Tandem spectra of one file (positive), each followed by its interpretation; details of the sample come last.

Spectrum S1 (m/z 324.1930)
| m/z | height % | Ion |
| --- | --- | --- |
| 324.194 | 100 | C16H26N3O4+ precursor |
| 265.156 | 38 | C14H21N2O3+ |
| 95.060 | 13 | C5H7N2+ |
| 282.183 | 11 |  |
| 247.146 | 8 | C14H19N2O2+ |
| 253.155 | 7 | C13H21N2O3+ |
| 266.159 | 4 |  |
| 99.080 | 4 | C6H11O+ |
| 306.182 | 3 | C16H24N3O3+ |
| 221.166 | 2 | C13H21N2O+ |
| 154.098 | 2 | C7H12N3O+ |
Identity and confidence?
Ion formula probably C16H26N3O4+. (p = 0.83). RT 171 s.

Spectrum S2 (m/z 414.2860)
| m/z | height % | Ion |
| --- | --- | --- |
| 414.287 | 100 | C22H40NO6+ precursor |
| 85.028 | 39 | C4H5O2+ |
| 412.269 | 27 |  |
| 245.070 | 18 |  |
| 227.060 | 13 |  |
| 263.081 | 13 |  |
| 209.049 | 9 |  |
| 81.069 | 8 | C6H9+ |
| 109.100 | 7 |  |
| 144.103 | 7 | C7H14NO2+ |
| 125.098 | 6 |  |
| 121.101 | 6 | C9H13+ |
| 93.070 | 5 | C7H9+ |
| 107.084 | 5 |  |
| 151.113 | 5 |  |
| 125.061 | 5 |  |
| 171.033 | 5 |  |
| 275.130 | 5 |  |
| 105.071 | 5 | C8H9+ |
| 95.085 | 5 | C7H11+ |
| 123.117 | 5 | C9H15+ |
| 123.044 | 4 | C7H7O2+ |
| 85.064 | 4 | C5H9O+ |
| 111.081 | 4 | C7H11O+ |
| 147.119 | 3 |  |
| 153.092 | 3 | C9H13O2+ |
| 133.101 | 3 | C10H13+ |
| 189.166 | 3 |  |
Annotation?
Fragments are those of a acylcarnitine. Mass fits CAR 15:2;O2, C22H39NO6, as [M+H]+. RT 180 s.

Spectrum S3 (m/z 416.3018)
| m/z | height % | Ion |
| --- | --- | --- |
| 416.302 | 100 | C22H42NO6+ precursor |
| 414.287 | 15 |  |
| 85.028 | 8 | C4H5O2+ |
| 143.107 | 3 | C8H15O2+ |
| 107.085 | 2 | C8H11+ |
| 237.187 | 2 | C15H25O2+ |
| 109.101 | 2 | C8H13+ |
| 144.104 | 2 |  |
| 123.117 | 2 | C9H15+ |
| 125.096 | 2 | C8H13O+ |
| 219.175 | 2 | C15H23O+ |
| 81.069 | 2 | C6H9+ |
| 321.208 | 1 | C19H29O4+ |
| 149.133 | 1 | C11H17+ |
| 93.070 | 1 | C7H9+ |
| 95.085 | 1 | C7H11+ |
| 121.101 | 1 | C9H13+ |
| 339.219 | 1 |  |
| 398.293 | 1 |  |
| 119.086 | 1 | C9H11+ |
| 133.102 | 1 | C10H13+ |
| 86.096 | 1 | C5H12N+ |
| 135.118 | 1 | C10H15+ |
| 147.117 | 1 | C11H15+ |
| 151.113 | 1 | C10H15O+ |
| 171.104 | 1 |  |
What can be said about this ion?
Fragments are those of a acylcarnitine. Mass fits CAR 15:1;O2, C22H41NO6, as [M+H]+. RT 181 s.

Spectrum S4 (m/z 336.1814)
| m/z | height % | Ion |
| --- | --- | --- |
| 130.066 | 100 | C9H8N+ |
| 176.071 | 63 | C10H10NO2+ |
| 222.078 | 38 |  |
| 146.096 | 11 | C10H12N+ |
| 131.068 | 10 |  |
| 336.185 | 9 | C18H26NO5+ precursor |
| 120.082 | 8 |  |
| 290.177 | 7 | C17H24NO3+ |
| 103.053 | 7 |  |
| 97.065 | 5 | C6H9O+ |
| 129.071 | 5 |  |
| 132.080 | 5 |  |
| 223.078 | 5 |  |
Best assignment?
Likely formula C18H25NO5 ([M+H]+, ion C18H26NO5+). Likely class: Carboxylic acids and derivatives. (p = 0.95). RT 185 s.
Ranked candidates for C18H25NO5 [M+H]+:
CCCCCC(=O)CC(NC(Cc1ccccc1)C(=O)O)C(=O)O (in silico) (0.17)
other (0.83)

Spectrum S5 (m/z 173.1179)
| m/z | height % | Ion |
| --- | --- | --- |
| 155.107 | 100 | C9H15O2+ |
| 95.086 | 30 | C7H11+ |
| 137.096 | 20 | C9H13O+ |
| 156.111 | 12 |  |
| 119.086 | 10 |  |
| 109.102 | 8 | C8H13+ |
| 84.961 | 7 |  |
| 127.112 | 6 | C8H15O+ |
| 85.028 | 6 |  |
| 93.070 | 5 | C7H9+ |
| 113.060 | 4 |  |
What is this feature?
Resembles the [M+H]+ spectrum of delta-Decalactone (CCCCCC1CCCC(=O)O1, m/z 171.1380); the precursor differs by +O -CH2. So [M+H]+ of C9H16O3. The scaffold is a hypothesis. RT 202 s.

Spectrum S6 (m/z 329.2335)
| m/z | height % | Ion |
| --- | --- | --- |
| 149.060 | 100 | C9H9O2+ |
| 293.215 | 42 |  |
| 105.033 | 21 | C7H5O+ |
| 139.113 | 19 | C9H15O+ |
| 193.118 | 15 |  |
| 107.086 | 15 | C8H11+ |
| 155.106 | 15 |  |
| 151.115 | 14 |  |
| 195.140 | 14 |  |
| 83.088 | 13 |  |
| 157.126 | 13 |  |
| 125.059 | 13 | C7H9O2+ |
| 85.028 | 11 | C4H5O2+ |
| 95.083 | 11 |  |
| 167.111 | 10 |  |
| 109.102 | 9 | C8H13+ |
| 137.095 | 9 |  |
| 311.227 | 9 |  |
| 135.085 | 9 |  |
| 97.063 | 8 |  |
| 131.085 | 8 |  |
| 294.210 | 8 |  |
| 99.081 | 8 | C6H11O+ |
| 210.186 | 8 |  |
| 327.210 | 8 |  |
| 271.198 | 8 |  |
| 291.195 | 7 |  |
| 83.051 | 7 |  |
Identity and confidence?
The ion is C18H33O5+. (p = 0.92). RT 226 s.
Ranked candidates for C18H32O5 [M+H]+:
CCCCCC1CCCCCC(O)CC(O)C(O)C=CC(=O)O1 (0.17)
other (0.83)

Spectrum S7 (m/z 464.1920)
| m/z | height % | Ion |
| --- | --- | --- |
| 149.060 | 100 | C9H9O2+ |
| 149.024 | 56 | C8H5O3+ |
| 193.087 | 21 | C11H13O3+ |
| 105.033 | 20 | C7H5O+ |
| 89.060 | 19 | C4H9O2+ |
| 150.063 | 13 |  |
| 237.079 | 6 |  |
| 341.108 | 5 |  |
Annotation?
Likely formula C23H26O9 ([M+NH4]+, ion C23H30NO9+). Likely class: Benzene and substituted derivatives. (p = 0.98). RT 233 s.
Ranked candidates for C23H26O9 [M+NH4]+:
O=C(OCCOCCOC(=O)c1ccccc1C(=O)OCCOCCO)c1ccccc1 (in silico) (0.23)
other (0.77)

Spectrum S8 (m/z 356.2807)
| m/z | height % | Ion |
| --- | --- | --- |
| 356.281 | 100 | C20H38NO4+ precursor |
| 85.028 | 59 | C4H5O2+ |
| 297.213 | 13 |  |
| 95.086 | 11 | C7H11+ |
| 195.172 | 9 |  |
| 97.100 | 9 |  |
| 151.108 | 8 |  |
| 81.069 | 7 |  |
| 354.235 | 7 |  |
| 127.106 | 6 |  |
| 177.160 | 6 |  |
| 273.205 | 6 |  |
| 121.102 | 6 | C9H13+ |
| 223.072 | 6 |  |
| 105.035 | 5 | C7H5O+ |
| 134.099 | 5 |  |
| 241.070 | 5 |  |
| 288.139 | 5 |  |
| 179.110 | 5 |  |
| 133.103 | 5 |  |
| 165.166 | 4 |  |
| 209.137 | 4 |  |
| 235.178 | 4 |  |
| 164.076 | 4 |  |
| 184.131 | 4 |  |
| 326.242 | 4 |  |
| 107.027 | 4 |  |
| 199.032 | 4 |  |
What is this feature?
The ion is C20H38NO4+. (p = 0.97). RT 248 s.

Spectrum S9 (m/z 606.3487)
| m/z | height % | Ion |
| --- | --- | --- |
| 227.129 | 100 | C12H19O4+ |
| 401.218 | 83 | C20H33O8+ |
| 213.113 | 61 | C11H17O4+ |
| 125.097 | 60 | C8H13O+ |
| 571.315 | 55 | C29H47O11+ |
| 415.233 | 53 | C21H35O8+ |
| 383.212 | 37 |  |
| 553.300 | 37 | C29H45O10+ |
| 83.086 | 28 | C6H11+ |
| 554.317 | 21 | C25H48NO12+ |
| 153.092 | 20 | C9H13O2+ |
| 111.081 | 18 | C7H11O+ |
| 572.320 | 18 |  |
| 603.343 | 17 |  |
| 397.222 | 17 | C21H33O7+ |
| 175.094 | 15 |  |
| 536.302 | 13 |  |
| 416.230 | 13 | C20H34NO8+ |
| 245.138 | 12 |  |
| 535.292 | 12 | C29H43O9+ |
| 189.112 | 12 | C9H17O4+ |
| 228.128 | 12 |  |
| 398.223 | 12 |  |
| 365.199 | 11 |  |
| 121.066 | 11 | C8H9O+ |
| 171.103 | 10 |  |
| 603.388 | 10 |  |
| 423.208 | 10 |  |
Which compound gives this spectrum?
The ion is C29H52NO12+. Likely class: Glycerolipids. (p = 0.98). RT 259 s.

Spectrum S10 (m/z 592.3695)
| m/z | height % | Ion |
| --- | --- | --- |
| 227.129 | 100 | C12H19O4+ |
| 125.097 | 81 | C8H13O+ |
| 387.241 | 80 |  |
| 557.333 | 54 | C29H49O10+ |
| 539.323 | 47 | C29H47O9+ |
| 171.104 | 42 | C12H13N+• |
| 369.229 | 42 | C20H33O6+ |
| 97.101 | 38 | C7H13+ |
| 415.234 | 37 | C21H35O8+ |
| 245.142 | 26 | C15H19NO2+• |
| 189.114 | 23 |  |
| 83.085 | 22 | C6H11+ |
| 370.231 | 21 |  |
| 388.245 | 21 |  |
| 558.343 | 19 | C29H50O10+• |
| 416.234 | 16 |  |
| 107.087 | 14 |  |
| 397.224 | 13 |  |
| 93.070 | 13 | C7H9+ |
| 153.093 | 10 |  |
| 246.144 | 10 |  |
| 145.104 | 8 |  |
| 228.134 | 8 |  |
| 559.344 | 6 |  |
| 126.100 | 6 |  |
| 157.099 | 6 |  |
| 245.071 | 6 |  |
| 79.056 | 6 |  |
What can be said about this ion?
The ion is C29H54NO11+. (p = 1.00). RT 264 s.

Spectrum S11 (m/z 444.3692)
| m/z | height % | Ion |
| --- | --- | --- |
| 444.372 | 100 | C25H50NO5+ precursor |
| 85.029 | 52 | C4H5O2+ |
| 132.100 | 12 |  |
| 79.054 | 8 | C6H7+ |
| 367.292 | 8 |  |
| 269.179 | 7 |  |
| 86.096 | 6 | C5H12N+ |
| 133.098 | 6 |  |
| 91.052 | 6 |  |
| 123.083 | 5 |  |
| 125.099 | 5 |  |
| 131.087 | 5 |  |
| 122.075 | 4 |  |
| 113.063 | 4 |  |
| 124.120 | 4 |  |
| 392.939 | 4 |  |
| 151.007 | 4 |  |
| 81.072 | 4 |  |
| 144.102 | 4 | C7H14NO2+ |
| 163.109 | 4 |  |
| 227.157 | 4 |  |
| 238.038 | 4 |  |
| 83.084 | 4 |  |
| 232.082 | 4 |  |
| 119.077 | 4 |  |
| 152.080 | 4 |  |
| 235.149 | 4 |  |
| 281.074 | 4 |  |
Identity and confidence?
Lipid: CAR 18:0;O (C25H49NO5, [M+H]+). RT 273 s.

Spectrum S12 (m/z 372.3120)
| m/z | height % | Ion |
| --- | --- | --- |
| 372.313 | 100 | C21H42NO4+ precursor |
| 149.061 | 80 | C9H9O2+ |
| 85.029 | 66 | C4H5O2+ |
| 93.071 | 27 | C7H9+ |
| 105.035 | 12 |  |
| 91.055 | 12 | C7H7+ |
| 95.083 | 10 |  |
| 135.120 | 10 |  |
| 314.245 | 10 |  |
| 307.196 | 8 |  |
| 85.063 | 7 |  |
| 251.222 | 7 |  |
| 271.098 | 7 |  |
| 220.073 | 7 |  |
| 84.045 | 7 | C4H6NO+ |
| 144.105 | 7 |  |
| 159.082 | 7 | C11H11O+ |
| 333.220 | 7 |  |
| 212.105 | 7 |  |
| 228.138 | 6 |  |
| 265.228 | 6 |  |
| 293.209 | 6 |  |
| 313.240 | 6 |  |
| 92.057 | 6 |  |
| 97.064 | 6 |  |
| 206.121 | 6 |  |
| 307.685 | 6 |  |
| 86.034 | 6 |  |
What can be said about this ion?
The ion is C21H42NO4+. (p = 0.93). RT 288 s.

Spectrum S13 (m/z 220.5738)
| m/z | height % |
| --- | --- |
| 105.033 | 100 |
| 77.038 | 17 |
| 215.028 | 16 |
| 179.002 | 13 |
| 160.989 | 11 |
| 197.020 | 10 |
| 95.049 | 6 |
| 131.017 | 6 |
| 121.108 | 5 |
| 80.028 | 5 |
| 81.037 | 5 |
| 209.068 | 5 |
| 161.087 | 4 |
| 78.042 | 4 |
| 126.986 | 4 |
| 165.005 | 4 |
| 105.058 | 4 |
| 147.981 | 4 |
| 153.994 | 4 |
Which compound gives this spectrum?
Not annotated. RT 318 s.

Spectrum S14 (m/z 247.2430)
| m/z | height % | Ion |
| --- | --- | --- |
| 247.243 | 100 | C18H31+ precursor |
| 135.118 | 27 | C10H15+ |
| 81.070 | 22 | C6H9+ |
| 121.102 | 21 | C9H13+ |
| 107.085 | 21 | C8H11+ |
| 93.069 | 19 | C7H9+ |
| 95.086 | 15 | C7H11+ |
| 149.133 | 12 | C11H17+ |
| 79.053 | 12 |  |
| 109.101 | 11 | C8H13+ |
| 163.150 | 10 |  |
| 191.181 | 7 | C14H23+ |
| 177.164 | 6 | C13H21+ |
| 83.086 | 4 | C6H11+ |
| 151.146 | 3 |  |
| 137.136 | 3 |  |
| 136.121 | 3 |  |
| 96.090 | 3 |  |
| 122.103 | 2 |  |
| 108.089 | 2 |  |
| 95.050 | 2 |  |
| 205.198 | 2 |  |
| 150.135 | 2 |  |
| 94.074 | 2 |  |
| 219.216 | 2 |  |
| 110.088 | 2 |  |
| 178.167 | 2 |  |
| 80.058 | 2 |  |
What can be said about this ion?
The ion is C18H31+. (p = 1.00). RT 354 s.

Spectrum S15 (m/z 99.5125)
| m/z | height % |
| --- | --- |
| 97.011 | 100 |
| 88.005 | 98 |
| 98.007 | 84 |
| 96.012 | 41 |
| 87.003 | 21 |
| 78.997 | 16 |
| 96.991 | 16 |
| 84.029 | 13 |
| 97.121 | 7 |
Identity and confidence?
No annotation. RT 381 s.

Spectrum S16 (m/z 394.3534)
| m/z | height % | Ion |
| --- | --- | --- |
| 195.123 | 100 | C8H19O5+ |
| 89.059 | 54 |  |
| 377.330 | 47 |  |
| 133.086 | 25 |  |
| 177.113 | 22 |  |
| 196.133 | 14 |  |
| 134.092 | 10 |  |
| 151.096 | 9 | C6H15O4+ |
| 378.331 | 8 |  |
| 85.101 | 6 | C6H13+ |
| 145.016 | 6 |  |
| 141.161 | 4 |  |
| 113.136 | 4 |  |
What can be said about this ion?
Likely formula C21H44O5 ([M+NH4]+, ion C21H48NO5+). Likely class: Organooxygen compounds. (p = 0.91). RT 383 s.
Ranked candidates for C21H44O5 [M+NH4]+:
2-[2-[2-(2-tridecoxyethoxy)ethoxy]ethoxy]ethanol, CCCCCCCCCCCCCOCCOCCOCCOCCO (0.30)
2-[2-[2-[2-(11-methyldodecoxy)ethoxy]ethoxy]ethoxy]ethanol, CC(C)CCCCCCCCCCOCCOCCOCCOCCO (0.05)
other (0.65)

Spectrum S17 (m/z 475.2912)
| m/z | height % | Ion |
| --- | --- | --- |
| 187.024 | 100 | C7H7O6+ |
| 141.018 | 94 | C6H5O4+ |
| 123.007 | 84 |  |
| 169.015 | 66 |  |
| 215.019 | 48 | C8H7O7+ |
| 159.030 | 18 | C6H7O5+ |
| 271.086 | 18 |  |
| 243.092 | 14 |  |
| 299.155 | 12 |  |
| 155.043 | 11 |  |
| 225.085 | 11 |  |
| 170.023 | 9 |  |
| 124.011 | 9 |  |
| 133.086 | 9 | C6H13O3+ |
| 197.009 | 8 | C8H5O6+ |
| 205.035 | 8 | C7H9O7+ |
| 203.004 | 7 |  |
| 131.039 | 7 |  |
| 197.077 | 6 |  |
| 207.020 | 6 |  |
| 224.108 | 6 |  |
| 270.973 | 6 |  |
| 135.120 | 6 |  |
| 415.176 | 6 |  |
| 473.279 | 6 |  |
| 137.047 | 5 |  |
| 410.855 | 5 |  |
| 99.069 | 5 |  |
Which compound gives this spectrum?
Likely formula C24H42O9 ([M+H]+, ion C24H43O9+). (p = 0.90). RT 387 s.
Ranked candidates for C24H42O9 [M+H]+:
CCCCOC(=O)CC(C(=O)OCCCC)C(C(=O)OCCCC)C(O)C(=O)OCCCC (in silico) (0.12)
other (0.88)

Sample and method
Organism: Homo sapiens
Acquired on: maXis
Study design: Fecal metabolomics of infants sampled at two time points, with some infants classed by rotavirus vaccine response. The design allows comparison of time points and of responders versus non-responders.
Material: stool
Extract: ethanol extraction
Clinical group: rotavirus vaccine responder
Recent antibiotic use: Never
Study: CMI - UVA Fecal Metabolomics 10.11.2018
Keywords: CMI, GNPS, Fecal, Metabolomics
